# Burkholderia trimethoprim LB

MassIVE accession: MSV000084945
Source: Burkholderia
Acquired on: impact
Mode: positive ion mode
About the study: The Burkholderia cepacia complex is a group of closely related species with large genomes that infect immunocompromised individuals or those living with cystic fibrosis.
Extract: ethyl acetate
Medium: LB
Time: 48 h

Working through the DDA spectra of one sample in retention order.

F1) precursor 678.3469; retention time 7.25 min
strong (>30%): 678.3448 [precursor] 376.1863 261.1218 [C14H17N2O3+] 233.1272 [C13H17N2O2+]
medium (5-30%): 377.1877 325.1398 279.1331 [C14H19N2O4+] 116.0697 [C5H10NO2+] 86.0955 [C5H12N+] 70.0643 [C4H8N+]
Assignment: Ion C36H48N5O8+, likely [M+H]+ of C36H47N5O8; structure open. Estimated probability 0.99.

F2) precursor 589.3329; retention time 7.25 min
strong (>30%): 326.2062 [C16H28N3O4+] 236.1385 [C12H18N3O2+] 229.1534 [C11H21N2O3+] 219.1114 [C12H15N2O2+]
medium (5-30%): 327.2094 264.1332 [C13H18N3O3+] 237.1228 [C12H17N2O3+] 163.0490 [C8H7N2O2+] 151.0495 [C7H7N2O2+] 70.0641 [C4H8N+]
Assignment: Ion C29H45N6O7+, likely [M+H]+ of C29H44N6O7; structure open. Estimated probability 0.92.

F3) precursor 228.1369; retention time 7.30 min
strong (>30%): 228.1375 [precursor] 173.0830 [C11H11NO+•]
medium (5-30%): 198.0909 [C13H12NO+ loss of C2H6] 186.0904 [C12H12NO+ loss of C3H6] 184.0745 [C12H10NO+ loss of C3H8] 144.0796 [C10H10N+ loss of C5H8O] 144.0437 [C9H6NO+ loss of C6H12] 130.0644 [C9H8N+ loss of C6H10O] 86.0955 [C5H12N+]
Assignment: Level 4: C15H17NO | [M+H]+.

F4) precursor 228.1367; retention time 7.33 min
strong (>30%): 228.1374 [precursor] 173.0834 [C11H11NO+•]
medium (5-30%): 198.0913 [C13H12NO+ loss of C2H6] 186.0906 [C12H12NO+ loss of C3H6] 184.0750 [C12H10NO+ loss of C3H8] 174.0873 172.0754 [C11H10NO+ loss of C4H8] 144.0800 [C10H10N+ loss of C5H8O] 144.0442 [C9H6NO+ loss of C6H12] 130.0647 [C9H8N+ loss of C6H10O]
Assignment: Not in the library, but it fragments like 2-(2-Heptenyl)-3-methyl-4-quinolinol (CCCCC=CCc1[nH]c2ccccc2c(=O)c1C) offset by -28.0313 = -C2H4. (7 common, 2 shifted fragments) Likely C15H17NO, observed as [M+H]+. Treat the relationship as a lead only.

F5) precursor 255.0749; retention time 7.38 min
strong (>30%): 255.0756 [precursor] 237.0650 [C14H9N2O2+ loss of H2O] 227.0809 [C13H11N2O2+ loss of CO] 209.0701 [C13H9N2O+ loss of CH2O2] 181.0752 [C12H9N2+ loss of C2H2O3]
medium (5-30%): 238.0671 210.0742 182.0783 182.0600 [C12H8NO+ loss of C2H3NO2] 154.0644 [C11H8N+]
Assignment: Ion C14H11N2O3+, likely [M+H]+ of C14H10N2O3; structure open. Estimated probability 0.98.
Structure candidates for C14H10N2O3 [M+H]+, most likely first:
9H-Pyrido(3,4-b)indole-3-carboxylic acid, 1-acetyl-, CC(=O)c1nc(C(=O)O)cc2c1[nH]c1ccccc12 15%
O=C(O)c1cc2c([nH]c3ccccc32)c(C=CO)n1 (in silico) 10%
none of these 75%

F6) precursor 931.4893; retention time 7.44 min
strong (>30%): 931.4924 [precursor] 383.2285 229.1538 [C11H21N2O3+]
medium (5-30%): 790.4147 627.3500 384.2321 305.1482 286.1755 217.1330 [C13H17N2O+] 136.0747 [C8H10NO+]
Assignment: Ion C48H67N8O11+, likely [M+H]+ of C48H66N8O11; structure open. Estimated probability 0.91.

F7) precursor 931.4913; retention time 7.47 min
strong (>30%): 931.4910 [precursor] 383.2284 229.1541 [C11H21N2O3+]
medium (5-30%): 790.4124 627.3495 384.2312 305.1491 286.1756 217.1328 [C13H17N2O+] 136.0746 [C8H10NO+]
Assignment: Ion C48H67N8O11+, likely [M+H]+ of C48H66N8O11; structure open. Estimated probability 0.91.

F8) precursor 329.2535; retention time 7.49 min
strong (>30%): 329.2538 [precursor]
medium (5-30%): 175.1174 [C6H15N4O2+] 158.0913 [C6H12N3O2+] 144.0435 [C9H6NO+] 130.0968 [C5H12N3O+] 116.0695 [C5H10NO2+] 112.0862 [C5H10N3+] 70.0642 [C4H8N+]
weak (<5%): 270.2059 [C15H28NO3+ loss of CH5N3] 115.0861 [C5H11N2O+]
Assignment: Ion C16H33N4O3+, likely [M+H]+ of C16H32N4O3; structure open. Estimated probability 0.96.

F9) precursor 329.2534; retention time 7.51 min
strong (>30%): 329.2534 [precursor]
medium (5-30%): 270.2062 [C15H28NO3+ (piece *CCCC(NC(=O)CCCCCCCCC)C(=O)O)] 175.1181 [C6H15N4O2+ (piece *NC(CCCN=C(N)N)C(=O)O)] 158.0918 [C6H12N3O2+ (piece *C(CCCN=C(N)N)C(=O)O)] 130.0966 [C5H12N3O+] 116.0700 [C5H10NO2+] 115.0862 [C5H11N2O+] 112.0865 [C5H10N3+] 70.0648 [C4H8N+]
weak (<5%): 144.0438
Assignment: Neutral formula C16H32N4O3 ([M+H]+); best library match C10:0 N-Acyl Arginine, SMILES CCCCCCCCCC(=O)NC(CCCN=C(N)N)C(=O)O.

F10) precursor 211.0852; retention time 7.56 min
strong (>30%): 211.0859 [precursor] 193.0748 [C13H9N2+ loss of H2O] 169.0750 [C11H9N2+ loss of C2H2O]
medium (5-30%): 170.0776 168.0649 167.0598 [C11H7N2+ loss of C2H4O] 98.0595 70.0648
weak (<5%): 154.0713 86.0955
Assignment: Tentative: 1-acetyl beta carboline (C13H10N2O, [M+H]+), CC(=O)c1nccc2c1[nH]c1ccccc12, or a close isomer.

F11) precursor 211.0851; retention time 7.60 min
strong (>30%): 211.0860 [precursor] 193.0754 [C13H9N2+ loss of H2O] 169.0754 [C11H9N2+ loss of C2H2O]
medium (5-30%): 194.0788 170.0788 167.0601 [C11H7N2+ loss of C2H4O]
weak (<5%): 192.0680 168.0661 140.0488 115.0533
Assignment: 1-acetyl beta carboline, C13H10N2O, [M+H]+, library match (level 2). SMILES c12ccccc1[nH]c1c(C(C)=O)nccc12

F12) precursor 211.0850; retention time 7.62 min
strong (>30%): 211.0858 [precursor] 193.0753 [C13H9N2+ loss of H2O] 169.0752 [C11H9N2+ loss of C2H2O]
medium (5-30%): 194.0784 170.0782 167.0596 [C11H7N2+ loss of C2H4O]
weak (<5%): 192.0675 168.0658 166.0643 [C12H8N+ loss of CH3NO] 115.0538
Assignment: [M+H]+, C13H10N2O, c12ccccc1c1ccnc(C(C)=O)c1[nH]2, 1-acetyl beta carboline [level 2]
